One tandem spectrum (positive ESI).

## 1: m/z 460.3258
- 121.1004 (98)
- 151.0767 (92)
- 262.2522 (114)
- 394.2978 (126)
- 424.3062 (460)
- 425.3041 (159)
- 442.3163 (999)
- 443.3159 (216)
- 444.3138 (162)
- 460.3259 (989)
C24H46NO7+; most likely C24H45NO7 as [M+H]+. No structure assigned. (p = 0.76). RT = 5.4 min.
Fragment ions: 460.3259: C24H46NO7+ precursor; 442.3163: C24H44NO6+; 424.3062: C24H42NO5+; 394.2978: C23H40NO4+; 262.2522: C18H32N+; 121.1004: C9H13+

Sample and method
Sample origin: Homo sapiens
MS platform: maXis
Study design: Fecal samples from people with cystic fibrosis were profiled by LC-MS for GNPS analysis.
Clinical group: cystic fibrosis
Material: feces
Data set: CF Fecal study
